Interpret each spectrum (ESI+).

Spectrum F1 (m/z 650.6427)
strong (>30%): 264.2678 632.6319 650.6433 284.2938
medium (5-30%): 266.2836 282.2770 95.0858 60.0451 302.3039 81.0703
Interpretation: Composition C42H84NO3+; not identified further. Class: Sphingolipids. Confidence 1.00. Retention 881 s.
Peaks:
650.6433 C42H84NO3+ precursor
632.6319 C42H82NO2+ (H2O lost)
284.2938 C18H38NO+
266.2836 C18H36N+
264.2678 C18H34N+
95.0858 C7H11+
81.0703 C6H9+
60.0451 C2H6NO+

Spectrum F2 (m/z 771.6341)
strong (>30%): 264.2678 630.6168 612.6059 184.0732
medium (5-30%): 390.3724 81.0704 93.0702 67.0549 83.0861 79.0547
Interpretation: Composition C44H88N2O6P+; not identified further. Class: Organic phosphoric acids and derivatives. Confidence 0.98. Retention 850 s.
Peaks:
630.6168 C42H80NO2+
390.3724 C26H48NO+
264.2678 C18H34N+
184.0732 C5H15NO4P+
93.0702 C7H9+
83.0861 C6H11+
81.0704 C6H9+
79.0547 C6H7+
67.0549 C5H7+

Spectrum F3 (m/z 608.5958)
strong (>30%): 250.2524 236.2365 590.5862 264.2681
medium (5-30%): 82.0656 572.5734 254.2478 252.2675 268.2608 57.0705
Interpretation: [M+H]+ of Cer 39:1;O2, C39H77NO3 (rule-based lipid annotation). Sum composition; the individual chains are not resolved. Retention 861 s.
Peaks:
590.5862 C39H76NO2+ (H2O lost)
264.2681 C18H34N+
254.2478 C16H32NO+
250.2524 C17H32N+
236.2365 C16H30N+
82.0656 C5H8N+
57.0705 C4H9+

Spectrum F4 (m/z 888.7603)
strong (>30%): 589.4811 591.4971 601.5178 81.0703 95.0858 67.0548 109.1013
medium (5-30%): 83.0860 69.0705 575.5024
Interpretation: Tentative composition C55H102NO7+. Retention 877 s.
Peaks:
601.5178 C39H69O4+
591.4971 C37H67O5+
589.4811 C37H65O5+
575.5024 C37H67O4+
109.1013 C8H13+
95.0858 C7H11+
83.0860 C6H11+
81.0703 C6H9+
69.0705 C5H9+
67.0548 C5H7+

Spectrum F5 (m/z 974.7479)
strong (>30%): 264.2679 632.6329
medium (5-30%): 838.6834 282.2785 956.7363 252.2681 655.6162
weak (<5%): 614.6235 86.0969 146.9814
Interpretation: C54H104NO13+; most likely C54H103NO13 as [M+H]+. No structure assigned. Confidence 0.97. Retention 871 s.
Peaks:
956.7363 C54H102NO12+ (H2O lost)
632.6329 C42H82NO2+
614.6235 C42H80NO+
282.2785 C18H36NO+
264.2679 C18H34N+
252.2681 C17H34N+
86.0969 C5H12N+

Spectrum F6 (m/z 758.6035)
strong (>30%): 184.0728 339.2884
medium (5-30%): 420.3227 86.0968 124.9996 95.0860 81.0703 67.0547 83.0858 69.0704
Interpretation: Composition C43H85NO7P+; not identified further. Class: Glycerophospholipids. Confidence 0.98. Retention 864 s.
Peaks:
420.3227 C22H47NO4P+
339.2884 C21H39O3+
184.0728 C5H15NO4P+
124.9996 C2H6O4P+
95.0860 C7H11+
86.0968 C5H12N+
83.0858 C6H11+
81.0703 C6H9+
69.0704 C5H9+
67.0547 C5H7+

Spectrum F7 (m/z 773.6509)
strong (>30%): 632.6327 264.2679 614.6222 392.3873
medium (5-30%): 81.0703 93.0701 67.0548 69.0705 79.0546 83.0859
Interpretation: Composition C44H90N2O6P+; not identified further. Class: Organic phosphoric acids and derivatives. Confidence 0.99. Retention 878 s.
Peaks:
632.6327 C42H82NO2+
614.6222 C42H80NO+
392.3873 C26H50NO+
264.2679 C18H34N+
93.0701 C7H9+
83.0859 C6H11+
81.0703 C6H9+
79.0546 C6H7+
69.0705 C5H9+
67.0548 C5H7+

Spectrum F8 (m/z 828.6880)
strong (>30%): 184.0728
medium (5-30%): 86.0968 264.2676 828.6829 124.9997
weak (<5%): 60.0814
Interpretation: Unassigned. Retention 877 s.

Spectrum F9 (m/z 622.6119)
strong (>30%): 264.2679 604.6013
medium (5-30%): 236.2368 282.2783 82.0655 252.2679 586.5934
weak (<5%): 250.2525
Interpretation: Level 3: Cer 18:1;O2/22:0 | C40H79NO3 | [M+H]+. Double-bond positions are not determined. Retention 871 s.
Peaks:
604.6013 C40H78NO2+ (H2O lost)
586.5934 C40H76NO+ (2 H2O lost)
282.2783 C18H36NO+
264.2679 C18H34N+
252.2679 C17H34N+
250.2525 C17H32N+
236.2368 C16H30N+
82.0655 C5H8N+

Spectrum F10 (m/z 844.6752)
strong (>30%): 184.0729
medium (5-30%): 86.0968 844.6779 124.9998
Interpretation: phosphatidylcholine; PC 40:1; C48H94NO8P; [M+H]+. Only the total of carbons and double bonds is known. Retention 868 s.
Peaks:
844.6779 C48H95NO8P+ precursor
184.0729 C5H15NO4P+
124.9998 C2H6O4P+
86.0968 C5H12N+

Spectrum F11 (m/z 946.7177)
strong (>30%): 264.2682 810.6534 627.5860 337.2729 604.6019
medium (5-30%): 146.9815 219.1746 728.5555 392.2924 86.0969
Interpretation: Lipid Hex2Cer 40:1;O2 (C52H99NO13, [M+H]+); chains and positions are not fixed. Confidence 0.91. Retention 850 s.
Peaks:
728.5555 C37H78NO12+
604.6019 C40H78NO2+
392.2924 C24H40O4+•
337.2729 C21H37O3+
264.2682 C18H34N+
219.1746 C15H23O+
86.0969 C5H12N+

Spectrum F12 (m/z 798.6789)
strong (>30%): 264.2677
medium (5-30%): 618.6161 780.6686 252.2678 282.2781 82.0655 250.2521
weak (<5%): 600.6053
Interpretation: hexosylceramide; HexCer 18:1;O2/23:0; C47H91NO8; [M+H]+. Retention 868 s.
Peaks:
780.6686 C47H90NO7+ (H2O lost)
282.2781 C18H36NO+
264.2677 C18H34N+
252.2678 C17H34N+
250.2521 C17H32N+
82.0655 C5H8N+

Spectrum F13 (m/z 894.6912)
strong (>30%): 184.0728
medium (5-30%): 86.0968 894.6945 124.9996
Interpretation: Level 3: PC 44:4 | C52H96NO8P | [M+H]+. Sum composition; the individual chains are not resolved. Retention 864 s.
Peaks:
894.6945 C52H97NO8P+ precursor
184.0728 C5H15NO4P+
124.9996 C2H6O4P+
86.0968 C5H12N+

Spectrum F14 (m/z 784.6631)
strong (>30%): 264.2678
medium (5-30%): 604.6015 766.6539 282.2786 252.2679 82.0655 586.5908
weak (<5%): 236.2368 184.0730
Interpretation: Lipid: HexCer 18:1;O2/22:0 (C46H89NO8, [M+H]+). Double-bond positions are not determined. Retention 853 s.
Peaks:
766.6539 C46H88NO7+ (H2O lost)
604.6015 C40H78NO2+
586.5908 C40H76NO+
282.2786 C18H36NO+
264.2678 C18H34N+
252.2679 C17H34N+
236.2368 C16H30N+
82.0655 C5H8N+

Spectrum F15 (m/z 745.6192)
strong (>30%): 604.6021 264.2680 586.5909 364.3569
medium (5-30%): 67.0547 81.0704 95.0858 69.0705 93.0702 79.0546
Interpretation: Composition C42H86N2O6P+; not identified further. Confidence 0.98. Retention 854 s.
Peaks:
604.6021 C40H78NO2+
586.5909 C40H76NO+
364.3569 C24H46NO+
264.2680 C18H34N+
95.0858 C7H11+
93.0702 C7H9+
81.0704 C6H9+
79.0546 C6H7+
69.0705 C5H9+
67.0547 C5H7+

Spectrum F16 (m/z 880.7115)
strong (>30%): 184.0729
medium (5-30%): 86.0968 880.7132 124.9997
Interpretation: ether phosphatidylcholine; PC O-44:4; C52H98NO7P; [M+H]+. Only the total of carbons and double bonds is known. Retention 861 s.
Peaks:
880.7132 C52H99NO7P+ precursor
184.0729 C5H15NO4P+
124.9997 C2H6O4P+
86.0968 C5H12N+

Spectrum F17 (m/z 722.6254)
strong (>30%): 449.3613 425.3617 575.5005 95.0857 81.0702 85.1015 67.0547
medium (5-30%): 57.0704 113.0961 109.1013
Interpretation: Lipid: TG 41:2 (C44H80O6, [M+NH4]+). Sum composition; the individual chains are not resolved. Retention 875 s.
Peaks:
449.3613 C28H49O4+
425.3617 C26H49O4+
113.0961 C7H13O+
109.1013 C8H13+
95.0857 C7H11+
85.1015 C6H13+
81.0702 C6H9+
67.0547 C5H7+
57.0704 C4H9+

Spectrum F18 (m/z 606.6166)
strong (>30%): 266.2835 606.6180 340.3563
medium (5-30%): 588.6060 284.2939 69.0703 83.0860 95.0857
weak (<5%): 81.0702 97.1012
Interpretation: Composition C40H80NO2+; not identified further. Class: Sphingolipids. Confidence 1.00. Retention 864 s.
Peaks:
606.6180 C40H80NO2+ precursor
588.6060 C40H78NO+ (H2O lost)
340.3563 C22H46NO+
284.2939 C18H38NO+
266.2835 C18H36N+
95.0857 C7H11+
83.0860 C6H11+
81.0702 C6H9+
69.0703 C5H9+

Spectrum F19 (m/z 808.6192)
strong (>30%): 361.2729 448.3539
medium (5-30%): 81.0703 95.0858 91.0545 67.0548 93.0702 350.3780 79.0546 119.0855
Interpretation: Composition C47H87NO7P+; not identified further. Class: Glycerophospholipids. Confidence 0.93. Retention 861 s.
Peaks:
448.3539 C24H51NO4P+
361.2729 C23H37O3+
350.3780 C24H48N+
119.0855 C9H11+
95.0858 C7H11+
93.0702 C7H9+
91.0545 C7H7+
81.0703 C6H9+
79.0546 C6H7+
67.0548 C5H7+

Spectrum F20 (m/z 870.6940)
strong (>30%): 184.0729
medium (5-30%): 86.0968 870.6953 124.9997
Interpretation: C50H97NO8P+; most likely C50H96NO8P as [M+H]+. No structure assigned. Class: Glycerophospholipids. Confidence 0.99. Retention 867 s.
Peaks:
870.6953 C50H97NO8P+ precursor
184.0729 C5H15NO4P+
124.9997 C2H6O4P+
86.0968 C5H12N+

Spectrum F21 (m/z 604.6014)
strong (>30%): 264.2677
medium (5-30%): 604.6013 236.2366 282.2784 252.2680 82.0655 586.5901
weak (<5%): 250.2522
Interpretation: Composition C40H78NO2+; not identified further. Class: Sphingolipids. Confidence 1.00. Retention 871 s.
Peaks:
604.6013 C40H78NO2+ precursor
586.5901 C40H76NO+ (H2O lost)
282.2784 C18H36NO+
264.2677 C18H34N+
252.2680 C17H34N+
250.2522 C17H32N+
236.2366 C16H30N+
82.0655 C5H8N+

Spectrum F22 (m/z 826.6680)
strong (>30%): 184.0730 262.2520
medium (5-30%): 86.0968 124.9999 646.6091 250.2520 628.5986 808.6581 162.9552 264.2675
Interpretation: [M+H]+ of PC O-40:3, C48H92NO7P (rule-based lipid annotation). Retention 850 s.
Peaks:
808.6581 C48H91NO6P+ (H2O lost)
262.2520 C18H32N+
184.0730 C5H15NO4P+
124.9999 C2H6O4P+
86.0968 C5H12N+

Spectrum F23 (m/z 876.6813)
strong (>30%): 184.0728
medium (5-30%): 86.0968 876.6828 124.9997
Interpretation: Lipid: PC O-44:6 (C52H94NO7P, [M+H]+). Retention 850 s.
Peaks:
876.6828 C52H95NO7P+ precursor
184.0728 C5H15NO4P+
124.9997 C2H6O4P+
86.0968 C5H12N+

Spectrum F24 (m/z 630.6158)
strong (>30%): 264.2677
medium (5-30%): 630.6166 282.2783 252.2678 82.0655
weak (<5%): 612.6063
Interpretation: Composition C42H80NO2+; not identified further. Class: Sphingolipids. Confidence 1.00. Retention 867 s.
Peaks:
630.6166 C42H80NO2+ precursor
282.2783 C18H36NO+
264.2677 C18H34N+
252.2678 C17H34N+
82.0655 C5H8N+

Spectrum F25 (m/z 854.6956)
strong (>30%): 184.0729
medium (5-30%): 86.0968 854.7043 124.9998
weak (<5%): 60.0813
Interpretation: ether phosphatidylcholine; PC O-42:3; C50H96NO7P; [M+H]+. Sum composition; the individual chains are not resolved. Retention 871 s.
Peaks:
854.7043 C50H97NO7P+ precursor
184.0729 C5H15NO4P+
124.9998 C2H6O4P+
86.0968 C5H12N+

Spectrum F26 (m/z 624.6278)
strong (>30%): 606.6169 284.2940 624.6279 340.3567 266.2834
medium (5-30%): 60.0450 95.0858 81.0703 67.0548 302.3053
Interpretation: Tentative: Cer 40:0;O2 (C40H81NO3, [M+H]+). Only the total of carbons and double bonds is known. Compound class: ceramide. Retention 881 s.
Peaks:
624.6279 C40H82NO3+ precursor
606.6169 C40H80NO2+ (H2O lost)
340.3567 C22H46NO+
302.3053 C18H40NO2+
284.2940 C18H38NO+
266.2834 C18H36N+
95.0858 C7H11+

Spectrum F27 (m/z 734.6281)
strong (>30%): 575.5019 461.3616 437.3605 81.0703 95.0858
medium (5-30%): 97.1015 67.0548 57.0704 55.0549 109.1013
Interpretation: Lipid: TG 42:3 (C45H80O6, [M+NH4]+). Retention 874 s.
Peaks:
575.5019 C37H67O4+
461.3616 C29H49O4+
109.1013 C8H13+
97.1015 C7H13+
95.0858 C7H11+
81.0703 C6H9+
67.0548 C5H7+
57.0704 C4H9+
55.0549 C4H7+

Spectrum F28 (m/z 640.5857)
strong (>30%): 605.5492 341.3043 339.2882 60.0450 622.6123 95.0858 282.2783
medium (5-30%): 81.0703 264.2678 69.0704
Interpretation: Composition C39H78NO5+; not identified further. Confidence 1.00. Retention 857 s.
Peaks:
605.5492 C39H73O4+ (H2O + NH3 lost)
341.3043 C21H41O3+
339.2882 C21H39O3+
282.2783 C18H36NO+
264.2678 C18H34N+
95.0858 C7H11+
81.0703 C6H9+
69.0704 C5H9+

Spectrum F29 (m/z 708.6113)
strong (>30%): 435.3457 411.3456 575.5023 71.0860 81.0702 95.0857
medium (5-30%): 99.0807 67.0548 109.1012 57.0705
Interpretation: triacylglycerol; TG 40:2; C43H78O6; [M+NH4]+. Retention 864 s.
Peaks:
575.5023 C37H67O4+
435.3457 C27H47O4+
411.3456 C25H47O4+
109.1012 C8H13+
99.0807 C6H11O+
95.0857 C7H11+
81.0702 C6H9+
71.0860 C5H11+
67.0548 C5H7+
57.0705 C4H9+

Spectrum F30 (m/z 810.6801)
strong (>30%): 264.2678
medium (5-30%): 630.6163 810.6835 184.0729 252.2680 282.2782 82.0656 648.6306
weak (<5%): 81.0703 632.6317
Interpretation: Head-group and chain ions give hexosylceramide: HexCer 18:1;O2/24:1, C48H91NO8, [M+H]+. Double-bond positions are not determined. Retention 874 s.
Peaks:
810.6835 C48H92NO8+ precursor
648.6306 C42H82NO3+
630.6163 C42H80NO2+
282.2782 C18H36NO+
264.2678 C18H34N+
252.2680 C17H34N+
82.0656 C5H8N+
81.0703 C6H9+

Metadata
Source: Homo sapiens
MS platform: Q-Exactive HF
Treatment: before mindfulness training (control)
Time: before training
Data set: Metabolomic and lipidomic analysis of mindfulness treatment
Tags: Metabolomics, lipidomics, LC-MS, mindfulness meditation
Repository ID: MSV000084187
